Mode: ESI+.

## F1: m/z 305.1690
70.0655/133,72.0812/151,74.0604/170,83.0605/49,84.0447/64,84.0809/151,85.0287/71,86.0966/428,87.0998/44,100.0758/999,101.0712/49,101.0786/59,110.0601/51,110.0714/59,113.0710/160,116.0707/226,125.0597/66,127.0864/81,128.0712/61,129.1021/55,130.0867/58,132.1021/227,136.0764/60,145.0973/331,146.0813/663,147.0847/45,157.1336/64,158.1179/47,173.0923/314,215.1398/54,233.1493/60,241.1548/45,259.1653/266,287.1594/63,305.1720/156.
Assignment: Likely formula C13H24N2O6 ([M+H]+, ion C13H25N2O6+). Class: Carboxylic acids and derivatives. Estimated probability 0.95. Retention time: 67 s.
Peak assignments: m/z 305.1720 precursor | m/z 287.1594 C13H23N2O5+ (H2O lost) | m/z 259.1653 C12H23N2O4+ (CH2O2 lost) | m/z 241.1548 C12H21N2O3+ (CH2O2 + H2O lost) | m/z 233.1493 C10H21N2O4+ (C3H4O2 lost) | m/z 215.1398 C10H19N2O3+ (C3H6O3 lost) | m/z 173.0923 C7H13N2O3+ | m/z 158.1179 C8H16NO2+ | m/z 157.1336 C8H17N2O+ | m/z 146.0813 C6H12NO3+ | m/z 145.0973 C6H13N2O2+ | m/z 136.0764 C8H10NO+ | m/z 132.1021 C6H14NO2+ | m/z 130.0867 C6H12NO2+ | m/z 129.1021 C6H13N2O+ | m/z 128.0712 C6H10NO2+ | m/z 127.0864 C6H11N2O+ | m/z 125.0597 C7H9O2+ | m/z 116.0707 C5H10NO2+ | m/z 113.0710 C5H9N2O+ | m/z 110.0601 C6H8NO+ | m/z 101.0712 C4H9N2O+ | m/z 100.0758 C5H10NO+ | m/z 86.0966 C5H12N+ | m/z 85.0287 C4H5O2+ | m/z 84.0809 C5H10N+ | m/z 84.0447 C4H6NO+ | m/z 83.0605 C4H7N2+ | m/z 74.0604 C3H8NO+ | m/z 72.0812 C4H10N+ | m/z 70.0655 C4H8N+
Candidates for C13H24N2O6 [M+H]+, with the chance of each: CCC(C)C(NC(=O)C(NC(C)C(=O)O)C(C)O)C(=O)O (in silico) 0.05 | CCC(C)C(NC(=O)C(C)NC(C(=O)O)C(C)O)C(=O)O (in silico) 0.05 | none of these 0.90

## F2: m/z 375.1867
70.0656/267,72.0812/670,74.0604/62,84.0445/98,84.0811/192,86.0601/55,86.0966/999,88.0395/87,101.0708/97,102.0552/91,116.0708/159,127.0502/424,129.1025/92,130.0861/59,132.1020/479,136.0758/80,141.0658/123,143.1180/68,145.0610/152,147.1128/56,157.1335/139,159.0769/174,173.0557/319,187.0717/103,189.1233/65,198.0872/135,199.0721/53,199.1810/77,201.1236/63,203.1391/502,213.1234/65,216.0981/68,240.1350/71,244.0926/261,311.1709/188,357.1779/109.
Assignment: Likely formula C15H26N4O7 ([M+H]+, ion C15H27N4O7+). Estimated probability 0.99. Retention time: 70 s.
Peak assignments: m/z 357.1779 C15H25N4O6+ (H2O lost) | m/z 311.1709 C14H23N4O4+ (CH2O2 + H2O lost) | m/z 244.0926 C9H14N3O5+ | m/z 240.1350 C11H18N3O3+ | m/z 216.0981 C8H14N3O4+ | m/z 213.1234 C10H17N2O3+ | m/z 203.1391 C9H19N2O3+ | m/z 201.1236 C9H17N2O3+ | m/z 199.1810 C11H23N2O+ | m/z 199.0721 C8H11N2O4+ | m/z 198.0872 C8H12N3O3+ | m/z 189.1233 C8H17N2O3+ | m/z 187.0717 C7H11N2O4+ | m/z 173.0557 C6H9N2O4+ | m/z 159.0769 C6H11N2O3+ | m/z 157.1335 C8H17N2O+ | m/z 147.1128 C6H15N2O2+ | m/z 145.0610 C5H9N2O3+ | m/z 143.1180 C7H15N2O+ | m/z 141.0658 C6H9N2O2+ | m/z 136.0758 C8H10NO+ | m/z 132.1020 C6H14NO2+ | m/z 130.0861 C6H12NO2+ | m/z 129.1025 C6H13N2O+ | m/z 127.0502 C5H7N2O2+ | m/z 116.0708 C5H10NO2+ | m/z 102.0552 C4H8NO2+ | m/z 101.0708 C4H9N2O+ | m/z 88.0395 C3H6NO2+ | m/z 86.0966 C5H12N+ | m/z 86.0601 C4H8NO+ | m/z 84.0811 C5H10N+ | m/z 84.0445 C4H6NO+ | m/z 74.0604 C3H8NO+ | m/z 72.0812 C4H10N+ | m/z 70.0656 C4H8N+

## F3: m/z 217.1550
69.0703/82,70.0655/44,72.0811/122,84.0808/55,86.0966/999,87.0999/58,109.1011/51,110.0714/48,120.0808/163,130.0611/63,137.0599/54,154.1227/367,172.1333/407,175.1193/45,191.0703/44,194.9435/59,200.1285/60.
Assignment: Likely formula C10H20N2O3 ([M+H]+, ion C10H21N2O3+). Class: Carboxylic acids and derivatives. Estimated probability 0.96. Retention time: 70 s.
Peak assignments: m/z 200.1285 C10H18NO3+ (NH3 lost) | m/z 172.1333 C9H18NO2+ (CH3NO lost) | m/z 154.1227 C9H16NO+ (CH5NO2 lost) | m/z 120.0808 C8H10N+ (C2H11NO3 lost) | m/z 109.1011 C8H13+ | m/z 86.0966 C5H12N+ | m/z 84.0808 C5H10N+ | m/z 72.0811 C4H10N+ | m/z 70.0655 C4H8N+ | m/z 69.0703 C5H9+

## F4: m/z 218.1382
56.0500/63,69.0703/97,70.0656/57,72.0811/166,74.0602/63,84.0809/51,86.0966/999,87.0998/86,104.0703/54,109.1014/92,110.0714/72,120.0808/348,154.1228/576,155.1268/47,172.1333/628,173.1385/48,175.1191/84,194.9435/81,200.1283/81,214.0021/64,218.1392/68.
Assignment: Composition C10H20NO4+; not identified further. Class: Carboxylic acids and derivatives. Estimated probability 1.00. Retention time: 72 s.
Peak assignments: m/z 218.1392 precursor | m/z 200.1283 C10H18NO3+ (H2O lost) | m/z 172.1333 C9H18NO2+ (CH2O2 lost) | m/z 154.1228 C9H16NO+ (CH2O2 + H2O lost) | m/z 120.0808 C8H10N+ (C2H10O4 lost) | m/z 109.1014 C8H13+ | m/z 104.0703 C4H10NO2+ | m/z 86.0966 C5H12N+ | m/z 84.0809 C5H10N+ | m/z 74.0602 C3H8NO+ | m/z 72.0811 C4H10N+ | m/z 70.0656 C4H8N+ | m/z 69.0703 C5H9+ | m/z 56.0500 C3H6N+

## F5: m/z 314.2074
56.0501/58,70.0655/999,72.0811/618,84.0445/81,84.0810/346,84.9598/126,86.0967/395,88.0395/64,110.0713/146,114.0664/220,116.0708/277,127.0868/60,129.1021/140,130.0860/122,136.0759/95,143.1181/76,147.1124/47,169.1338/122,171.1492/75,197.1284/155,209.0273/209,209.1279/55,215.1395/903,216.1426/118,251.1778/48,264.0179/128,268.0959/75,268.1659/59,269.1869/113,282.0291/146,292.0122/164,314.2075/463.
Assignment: Likely formula C15H27N3O4 ([M+H]+, ion C15H28N3O4+). Estimated probability 0.97. Retention time: 74 s.
Peak assignments: m/z 314.2075 precursor | m/z 269.1869 C14H25N2O3+ (CH3NO lost) | m/z 268.1659 C13H22N3O3+ (C2H6O lost) | m/z 215.1395 C10H19N2O3+ (C5H9NO lost) | m/z 209.1279 C11H17N2O2+ | m/z 197.1284 C10H17N2O2+ | m/z 171.1492 C9H19N2O+ | m/z 169.1338 C9H17N2O+ | m/z 147.1124 C6H15N2O2+ | m/z 143.1181 C7H15N2O+ | m/z 136.0759 C8H10NO+ | m/z 130.0860 C6H12NO2+ | m/z 129.1021 C6H13N2O+ | m/z 127.0868 C6H11N2O+ | m/z 116.0708 C5H10NO2+ | m/z 114.0664 C4H8N3O+ | m/z 110.0713 C5H8N3+ | m/z 88.0395 C3H6NO2+ | m/z 86.0967 C5H12N+ | m/z 84.0810 C5H10N+ | m/z 84.0445 C4H6NO+ | m/z 72.0811 C4H10N+ | m/z 70.0655 C4H8N+ | m/z 56.0501 C3H6N+
Candidates for C15H27N3O4 [M+H]+, with the chance of each: Val-Val-Pro, CC(C)C(N)C(=O)NC(C(=O)N1CCCC1C(=O)O)C(C)C 0.26 | Pro-Val-Val, CC(C)C(NC(=O)C(NC(=O)C1CCCN1)C(C)C)C(=O)O 0.09 | none of these 0.65

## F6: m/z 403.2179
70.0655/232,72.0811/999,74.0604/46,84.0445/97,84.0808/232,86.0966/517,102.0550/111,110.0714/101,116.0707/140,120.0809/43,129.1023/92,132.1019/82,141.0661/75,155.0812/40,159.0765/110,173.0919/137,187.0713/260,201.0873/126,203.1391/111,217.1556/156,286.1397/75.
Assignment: Likely formula C17H30N4O7 ([M+H]+, ion C17H31N4O7+). Class: Polypeptides. Estimated probability 0.95. Retention time: 75 s.
Peak assignments: m/z 286.1397 C12H20N3O5+ | m/z 217.1556 C10H21N2O3+ | m/z 203.1391 C9H19N2O3+ | m/z 201.0873 C8H13N2O4+ | m/z 187.0713 C7H11N2O4+ | m/z 173.0919 C7H13N2O3+ | m/z 159.0765 C6H11N2O3+ | m/z 155.0812 C7H11N2O2+ | m/z 141.0661 C6H9N2O2+ | m/z 132.1019 C6H14NO2+ | m/z 129.1023 C6H13N2O+ | m/z 120.0809 C8H10N+ | m/z 116.0707 C5H10NO2+ | m/z 110.0714 C5H8N3+ | m/z 102.0550 C4H8NO2+ | m/z 86.0966 C5H12N+ | m/z 84.0808 C5H10N+ | m/z 84.0445 C4H6NO+ | m/z 74.0604 C3H8NO+ | m/z 72.0811 C4H10N+ | m/z 70.0655 C4H8N+

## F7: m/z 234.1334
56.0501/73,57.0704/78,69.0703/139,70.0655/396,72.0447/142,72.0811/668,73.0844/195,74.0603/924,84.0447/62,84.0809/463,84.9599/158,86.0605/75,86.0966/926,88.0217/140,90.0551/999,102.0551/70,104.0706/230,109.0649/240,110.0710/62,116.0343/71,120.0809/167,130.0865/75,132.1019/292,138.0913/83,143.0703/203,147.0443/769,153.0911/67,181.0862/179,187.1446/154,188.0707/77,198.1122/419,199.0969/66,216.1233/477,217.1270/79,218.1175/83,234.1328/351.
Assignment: Likely formula C10H19NO5 ([M+H]+, ion C10H20NO5+). Estimated probability 0.94. Retention time: 75 s.
Peak assignments: m/z 234.1328 precursor | m/z 216.1233 C10H18NO4+ (H2O lost) | m/z 199.0969 C10H15O4+ (H2O + NH3 lost) | m/z 198.1122 C10H16NO3+ (2 H2O lost) | m/z 181.0862 C10H13O3+ (2 H2O + NH3 lost) | m/z 153.0911 C9H13O2+ (CH7NO3 lost) | m/z 143.0703 C7H11O3+ (C3H9NO2 lost) | m/z 138.0913 C8H12NO+ (C2H8O4 lost) | m/z 132.1019 C6H14NO2+ | m/z 130.0865 C6H12NO2+ | m/z 120.0809 C8H10N+ | m/z 116.0343 C4H6NO3+ | m/z 109.0649 C7H9O+ | m/z 104.0706 C4H10NO2+ | m/z 102.0551 C4H8NO2+ | m/z 90.0551 C3H8NO2+ | m/z 86.0966 C5H12N+ | m/z 86.0605 C4H8NO+ | m/z 84.0809 C5H10N+ | m/z 84.0447 C4H6NO+ | m/z 74.0603 C3H8NO+ | m/z 72.0811 C4H10N+ | m/z 72.0447 C3H6NO+ | m/z 70.0655 C4H8N+ | m/z 69.0703 C5H9+ | m/z 57.0704 C4H9+ | m/z 56.0501 C3H6N+
Candidates for C10H19NO5 [M+H]+, with the chance of each: CC(O)C(C)(C)C(O)C(=O)NCCC(=O)O 0.36 | none of these 0.64

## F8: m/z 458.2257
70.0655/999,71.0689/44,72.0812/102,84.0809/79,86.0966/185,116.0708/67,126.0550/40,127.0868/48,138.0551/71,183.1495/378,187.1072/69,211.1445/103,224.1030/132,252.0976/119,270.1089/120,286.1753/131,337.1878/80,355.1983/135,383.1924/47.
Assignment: Likely formula C19H31N5O8 ([M+H]+, ion C19H32N5O8+). Class: Polypeptides. Estimated probability 0.98. Retention time: 75 s.
Peak assignments: m/z 383.1924 C17H27N4O6+ (C2H5NO2 lost) | m/z 355.1983 C16H27N4O5+ | m/z 286.1753 C13H24N3O4+ | m/z 270.1089 C11H16N3O5+ | m/z 252.0976 C11H14N3O4+ | m/z 224.1030 C10H14N3O3+ | m/z 211.1445 C11H19N2O2+ | m/z 187.1072 C8H15N2O3+ | m/z 183.1495 C10H19N2O+ | m/z 138.0551 C7H8NO2+ | m/z 127.0868 C6H11N2O+ | m/z 126.0550 C6H8NO2+ | m/z 116.0708 C5H10NO2+ | m/z 86.0966 C5H12N+ | m/z 84.0809 C5H10N+ | m/z 72.0812 C4H10N+ | m/z 70.0655 C4H8N+

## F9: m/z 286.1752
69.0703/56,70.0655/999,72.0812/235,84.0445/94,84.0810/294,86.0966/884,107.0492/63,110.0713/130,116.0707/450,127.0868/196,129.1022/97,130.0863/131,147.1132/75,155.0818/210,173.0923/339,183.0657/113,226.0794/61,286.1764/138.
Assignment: Likely formula C13H23N3O4 ([M+H]+, ion C13H24N3O4+). Estimated probability 0.94. Retention time: 76 s.
Peak assignments: m/z 286.1764 precursor | m/z 183.0657 C9H11O4+ | m/z 173.0923 C7H13N2O3+ | m/z 155.0818 C7H11N2O2+ | m/z 147.1132 C6H15N2O2+ | m/z 130.0863 C6H12NO2+ | m/z 129.1022 C6H13N2O+ | m/z 127.0868 C6H11N2O+ | m/z 116.0707 C5H10NO2+ | m/z 110.0713 C5H8N3+ | m/z 107.0492 C7H7O+ | m/z 86.0966 C5H12N+ | m/z 84.0810 C5H10N+ | m/z 84.0445 C4H6NO+ | m/z 72.0812 C4H10N+ | m/z 70.0655 C4H8N+ | m/z 69.0703 C5H9+
Candidates for C13H23N3O4 [M+H]+, with the chance of each: Gly-Pro-Ile, CCC(C)C(NC(=O)C1CCCN1C(=O)CN)C(=O)O 0.15 | Gly-Pro-Leu, CC(C)CC(NC(=O)C1CCCN1C(=O)CN)C(=O)O 0.10 | none of these 0.75

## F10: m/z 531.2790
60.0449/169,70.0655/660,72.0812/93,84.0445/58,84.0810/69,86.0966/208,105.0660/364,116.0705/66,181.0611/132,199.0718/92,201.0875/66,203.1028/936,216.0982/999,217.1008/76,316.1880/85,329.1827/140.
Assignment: Likely formula C22H38N6O9 ([M+H]+, ion C22H39N6O9+). Class: Polypeptides. Estimated probability 0.93. Retention time: 76 s.
Peak assignments: m/z 316.1880 C14H26N3O5+ | m/z 216.0982 C8H14N3O4+ | m/z 203.1028 C8H15N2O4+ | m/z 181.0611 C8H9N2O3+ | m/z 116.0705 C5H10NO2+ | m/z 105.0660 C3H9N2O2+ | m/z 86.0966 C5H12N+ | m/z 84.0810 C5H10N+ | m/z 84.0445 C4H6NO+ | m/z 72.0812 C4H10N+ | m/z 70.0655 C4H8N+ | m/z 60.0449 C2H6NO+

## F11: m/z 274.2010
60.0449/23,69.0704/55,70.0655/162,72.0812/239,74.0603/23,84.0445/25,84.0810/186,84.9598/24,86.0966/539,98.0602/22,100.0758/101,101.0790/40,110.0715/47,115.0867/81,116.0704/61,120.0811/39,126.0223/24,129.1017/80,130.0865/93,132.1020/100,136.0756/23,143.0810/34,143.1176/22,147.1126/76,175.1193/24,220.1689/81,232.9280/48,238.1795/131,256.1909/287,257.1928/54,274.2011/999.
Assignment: Likely formula C14H27NO4 ([M+H]+, ion C14H28NO4+). Estimated probability 0.72. Retention time: 77 s.
Peak assignments: m/z 274.2011 precursor | m/z 256.1909 C14H26NO3+ (H2O lost) | m/z 238.1795 C14H24NO2+ (2 H2O lost) | m/z 220.1689 C14H22NO+ (3 H2O lost) | m/z 136.0756 C8H10NO+ | m/z 132.1020 C6H14NO2+ | m/z 130.0865 C6H12NO2+ | m/z 120.0811 C8H10N+ | m/z 116.0704 C5H10NO2+ | m/z 100.0758 C5H10NO+ | m/z 98.0602 C5H8NO+ | m/z 86.0966 C5H12N+ | m/z 84.0810 C5H10N+ | m/z 84.0445 C4H6NO+ | m/z 74.0603 C3H8NO+ | m/z 72.0812 C4H10N+ | m/z 70.0655 C4H8N+ | m/z 69.0704 C5H9+ | m/z 60.0449 C2H6NO+

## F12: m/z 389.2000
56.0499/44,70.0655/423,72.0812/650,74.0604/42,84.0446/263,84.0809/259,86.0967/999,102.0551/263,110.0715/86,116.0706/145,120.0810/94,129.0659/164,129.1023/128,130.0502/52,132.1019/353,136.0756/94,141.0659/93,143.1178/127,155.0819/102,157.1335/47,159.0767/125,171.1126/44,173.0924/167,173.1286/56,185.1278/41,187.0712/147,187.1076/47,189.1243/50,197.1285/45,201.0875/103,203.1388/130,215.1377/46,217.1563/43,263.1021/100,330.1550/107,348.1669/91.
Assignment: Likely formula C16H28N4O7 ([M+H]+, ion C16H29N4O7+). Estimated probability 0.95. Retention time: 77 s.
Peak assignments: m/z 330.1550 C15H24NO7+ (CH5N3 lost) | m/z 263.1021 C13H15N2O4+ | m/z 203.1388 C9H19N2O3+ | m/z 201.0875 C8H13N2O4+ | m/z 197.1285 C10H17N2O2+ | m/z 189.1243 C8H17N2O3+ | m/z 187.1076 C8H15N2O3+ | m/z 187.0712 C7H11N2O4+ | m/z 185.1278 C9H17N2O2+ | m/z 173.1286 C8H17N2O2+ | m/z 173.0924 C7H13N2O3+ | m/z 171.1126 C8H15N2O2+ | m/z 159.0767 C6H11N2O3+ | m/z 157.1335 C8H17N2O+ | m/z 155.0819 C7H11N2O2+ | m/z 143.1178 C7H15N2O+ | m/z 141.0659 C6H9N2O2+ | m/z 136.0756 C8H10NO+ | m/z 132.1019 C6H14NO2+ | m/z 130.0502 C5H8NO3+ | m/z 129.1023 C6H13N2O+ | m/z 129.0659 C5H9N2O2+ | m/z 120.0810 C8H10N+ | m/z 116.0706 C5H10NO2+ | m/z 110.0715 C5H8N3+ | m/z 102.0551 C4H8NO2+ | m/z 86.0967 C5H12N+ | m/z 84.0809 C5H10N+ | m/z 84.0446 C4H6NO+ | m/z 74.0604 C3H8NO+ | m/z 72.0812 C4H10N+ | m/z 70.0655 C4H8N+ | m/z 56.0499 C3H6N+
Candidates for C16H28N4O7 [M+H]+, with the chance of each: Gln-Glu-Ile, CCC(C)C(NC(=O)C(CCC(=O)O)NC(=O)C(N)CCC(N)=O)C(=O)O 0.06 | Glu-Gln-Ile, CCC(C)C(NC(=O)C(CCC(N)=O)NC(=O)C(N)CCC(=O)O)C(=O)O 0.04 | none of these 0.90

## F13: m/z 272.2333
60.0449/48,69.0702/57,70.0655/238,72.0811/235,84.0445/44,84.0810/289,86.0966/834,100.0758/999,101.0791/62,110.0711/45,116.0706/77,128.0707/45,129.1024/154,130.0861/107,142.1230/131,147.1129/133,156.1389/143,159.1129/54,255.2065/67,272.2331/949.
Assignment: Likely formula C14H29N3O2 ([M+H]+, ion C14H30N3O2+). Estimated probability 0.88. Retention time: 79 s.
Peak assignments: m/z 272.2331 precursor | m/z 255.2065 C14H27N2O2+ (NH3 lost) | m/z 159.1129 C7H15N2O2+ | m/z 156.1389 C9H18NO+ | m/z 147.1129 C6H15N2O2+ | m/z 142.1230 C8H16NO+ | m/z 130.0861 C6H12NO2+ | m/z 129.1024 C6H13N2O+ | m/z 128.0707 C6H10NO2+ | m/z 116.0706 C5H10NO2+ | m/z 110.0711 C5H8N3+ | m/z 100.0758 C5H10NO+ | m/z 86.0966 C5H12N+ | m/z 84.0810 C5H10N+ | m/z 84.0445 C4H6NO+ | m/z 72.0811 C4H10N+ | m/z 70.0655 C4H8N+ | m/z 69.0702 C5H9+ | m/z 60.0449 C2H6NO+

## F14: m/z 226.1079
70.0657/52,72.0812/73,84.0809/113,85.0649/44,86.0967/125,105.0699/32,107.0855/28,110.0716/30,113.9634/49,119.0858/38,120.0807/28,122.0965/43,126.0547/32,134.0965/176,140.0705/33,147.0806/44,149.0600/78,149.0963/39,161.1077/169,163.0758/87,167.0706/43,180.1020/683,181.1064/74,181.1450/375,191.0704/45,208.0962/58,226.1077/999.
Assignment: Composition C11H16NO4+; not identified further. Possibly formed in the source. Estimated probability 0.99. Retention time: 80 s.
Peak assignments: m/z 226.1077 precursor | m/z 208.0962 C11H14NO3+ (H2O lost) | m/z 191.0704 C11H11O3+ (H2O + NH3 lost) | m/z 180.1020 C10H14NO2+ (CH2O2 lost) | m/z 167.0706 C9H11O3+ (C2H5NO lost) | m/z 163.0758 C10H11O2+ (CH5NO2 lost) | m/z 149.0963 C10H13O+ (CH3NO3 lost) | m/z 149.0600 C9H9O2+ (C2H7NO2 lost) | m/z 147.0806 C10H11O+ (CH5NO3 lost) | m/z 140.0705 C7H10NO2+ (C4H6O2 lost) | m/z 134.0965 C9H12N+ (C2H4O4 lost) | m/z 126.0547 C6H8NO2+ | m/z 122.0965 C8H12N+ | m/z 120.0807 C8H10N+ | m/z 119.0858 C9H11+ | m/z 107.0855 C8H11+ | m/z 105.0699 C8H9+ | m/z 86.0967 C5H12N+ | m/z 85.0649 C5H9O+ | m/z 84.0809 C5H10N+ | m/z 72.0812 C4H10N+ | m/z 70.0657 C4H8N+

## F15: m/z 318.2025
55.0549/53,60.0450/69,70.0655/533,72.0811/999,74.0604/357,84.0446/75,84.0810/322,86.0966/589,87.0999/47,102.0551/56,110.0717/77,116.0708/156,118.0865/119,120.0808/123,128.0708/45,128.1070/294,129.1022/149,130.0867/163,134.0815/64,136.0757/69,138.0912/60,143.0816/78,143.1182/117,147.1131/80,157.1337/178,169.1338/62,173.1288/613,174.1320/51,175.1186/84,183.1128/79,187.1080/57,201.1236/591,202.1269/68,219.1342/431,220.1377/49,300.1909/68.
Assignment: Likely formula C14H27N3O5 ([M+H]+, ion C14H28N3O5+). Estimated probability 0.98. Retention time: 80 s.
Peak assignments: m/z 300.1909 C14H26N3O4+ (H2O lost) | m/z 219.1342 C9H19N2O4+ (C5H9NO lost) | m/z 201.1236 C9H17N2O3+ | m/z 187.1080 C8H15N2O3+ | m/z 183.1128 C9H15N2O2+ | m/z 173.1288 C8H17N2O2+ | m/z 169.1338 C9H17N2O+ | m/z 157.1337 C8H17N2O+ | m/z 147.1131 C6H15N2O2+ | m/z 143.1182 C7H15N2O+ | m/z 143.0816 C6H11N2O2+ | m/z 138.0912 C8H12NO+ | m/z 136.0757 C8H10NO+ | m/z 134.0815 C5H12NO3+ | m/z 130.0867 C6H12NO2+ | m/z 129.1022 C6H13N2O+ | m/z 128.1070 C7H14NO+ | m/z 128.0708 C6H10NO2+ | m/z 120.0808 C8H10N+ | m/z 118.0865 C5H12NO2+ | m/z 116.0708 C5H10NO2+ | m/z 110.0717 C5H8N3+ | m/z 102.0551 C4H8NO2+ | m/z 86.0966 C5H12N+ | m/z 84.0810 C5H10N+ | m/z 84.0446 C4H6NO+ | m/z 74.0604 C3H8NO+ | m/z 72.0811 C4H10N+ | m/z 70.0655 C4H8N+ | m/z 60.0450 C2H6NO+ | m/z 55.0549 C4H7+
Candidates for C14H27N3O5 [M+H]+, with the chance of each: Val-Thr-Val, CC(C)C(N)C(=O)NC(C(=O)NC(C(=O)O)C(C)C)C(C)O 0.26 | none of these 0.74

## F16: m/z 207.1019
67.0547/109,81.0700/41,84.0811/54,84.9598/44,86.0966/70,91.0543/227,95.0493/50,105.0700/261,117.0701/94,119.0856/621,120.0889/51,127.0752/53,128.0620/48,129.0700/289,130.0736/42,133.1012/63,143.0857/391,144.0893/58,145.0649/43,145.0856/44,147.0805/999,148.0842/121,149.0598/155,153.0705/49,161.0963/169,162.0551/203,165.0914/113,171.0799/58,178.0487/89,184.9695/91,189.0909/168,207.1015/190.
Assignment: Composition C12H15O3+; not identified further. Estimated probability 1.00. Retention time: 80 s.
Peak assignments: m/z 207.1015 precursor | m/z 189.0909 C12H13O2+ (H2O lost) | m/z 171.0799 C12H11O+ (2 H2O lost) | m/z 165.0914 C10H13O2+ (C2H2O lost) | m/z 161.0963 C11H13O+ (CH2O2 lost) | m/z 153.0705 C12H9+ (3 H2O lost) | m/z 149.0598 C9H9O2+ (C3H6O lost) | m/z 147.0805 C10H11O+ (C2H4O2 lost) | m/z 145.0649 C10H9O+ (C2H6O2 lost) | m/z 143.0857 C11H11+ (CH2O2 + H2O lost) | m/z 133.1012 C10H13+ (C2H2O3 lost) | m/z 129.0700 C10H9+ (C2H6O3 lost) | m/z 127.0752 C7H11O2+ (C5H4O lost) | m/z 119.0856 C9H11+ (C3H4O3 lost) | m/z 117.0701 C9H9+ (C3H6O3 lost) | m/z 105.0700 C8H9+ | m/z 95.0493 C6H7O+ | m/z 91.0543 C7H7+ | m/z 81.0700 C6H9+ | m/z 67.0547 C5H7+

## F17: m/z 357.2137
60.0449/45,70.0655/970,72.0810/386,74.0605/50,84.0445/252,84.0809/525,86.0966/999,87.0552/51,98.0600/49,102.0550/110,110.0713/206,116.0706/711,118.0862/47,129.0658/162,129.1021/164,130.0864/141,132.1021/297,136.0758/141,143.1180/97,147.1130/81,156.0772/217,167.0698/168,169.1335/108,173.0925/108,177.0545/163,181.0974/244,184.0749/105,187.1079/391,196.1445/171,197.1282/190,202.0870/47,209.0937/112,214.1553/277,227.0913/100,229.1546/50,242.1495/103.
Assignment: Likely formula C16H28N4O5 ([M+H]+, ion C16H29N4O5+). Estimated probability 0.95. Retention time: 83 s.
Peak assignments: m/z 242.1495 C11H20N3O3+ | m/z 229.1546 C11H21N2O3+ | m/z 227.0913 C11H15O5+ | m/z 214.1553 C10H20N3O2+ | m/z 209.0937 C13H11N3+• | m/z 197.1282 C10H17N2O2+ | m/z 196.1445 C10H18N3O+ | m/z 187.1079 C8H15N2O3+ | m/z 184.0749 C12H10NO+ | m/z 181.0974 C9H13N2O2+ | m/z 177.0545 C10H9O3+ | m/z 173.0925 C7H13N2O3+ | m/z 169.1335 C9H17N2O+ | m/z 167.0698 C9H11O3+ | m/z 156.0772 C6H10N3O2+ | m/z 147.1130 C6H15N2O2+ | m/z 143.1180 C7H15N2O+ | m/z 136.0758 C8H10NO+ | m/z 132.1021 C6H14NO2+ | m/z 130.0864 C6H12NO2+ | m/z 129.1021 C6H13N2O+ | m/z 129.0658 C5H9N2O2+ | m/z 118.0862 C5H12NO2+ | m/z 116.0706 C5H10NO2+ | m/z 110.0713 C5H8N3+ | m/z 102.0550 C4H8NO2+ | m/z 98.0600 C5H8NO+ | m/z 87.0552 C3H7N2O+ | m/z 86.0966 C5H12N+ | m/z 84.0809 C5H10N+ | m/z 84.0445 C4H6NO+ | m/z 74.0605 C3H8NO+ | m/z 72.0810 C4H10N+ | m/z 70.0655 C4H8N+ | m/z 60.0449 C2H6NO+

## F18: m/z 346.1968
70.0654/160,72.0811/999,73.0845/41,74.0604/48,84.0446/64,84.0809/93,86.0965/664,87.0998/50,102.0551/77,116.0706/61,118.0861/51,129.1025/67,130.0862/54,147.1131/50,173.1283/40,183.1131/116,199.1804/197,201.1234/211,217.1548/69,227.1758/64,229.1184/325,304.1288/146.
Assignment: Likely formula C15H27N3O6 ([M+H]+, ion C15H28N3O6+). Estimated probability 0.99. Retention time: 83 s.
Peak assignments: m/z 229.1184 C10H17N2O4+ | m/z 227.1758 C12H23N2O2+ | m/z 217.1548 C10H21N2O3+ | m/z 201.1234 C9H17N2O3+ | m/z 199.1804 C11H23N2O+ | m/z 183.1131 C9H15N2O2+ | m/z 173.1283 C8H17N2O2+ | m/z 147.1131 C6H15N2O2+ | m/z 130.0862 C6H12NO2+ | m/z 129.1025 C6H13N2O+ | m/z 118.0861 C5H12NO2+ | m/z 116.0706 C5H10NO2+ | m/z 102.0551 C4H8NO2+ | m/z 86.0965 C5H12N+ | m/z 84.0809 C5H10N+ | m/z 84.0446 C4H6NO+ | m/z 74.0604 C3H8NO+ | m/z 72.0811 C4H10N+ | m/z 70.0654 C4H8N+

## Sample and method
Organism: Mus musculus
MS platform: Q Exactive
Preparation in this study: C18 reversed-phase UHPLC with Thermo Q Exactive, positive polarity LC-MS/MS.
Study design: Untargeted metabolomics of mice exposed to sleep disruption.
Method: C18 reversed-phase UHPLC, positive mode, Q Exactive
Strain: C57BL/6N
Treatment: sleep disruption (group not specified)
Data set: ONR MouseStudy
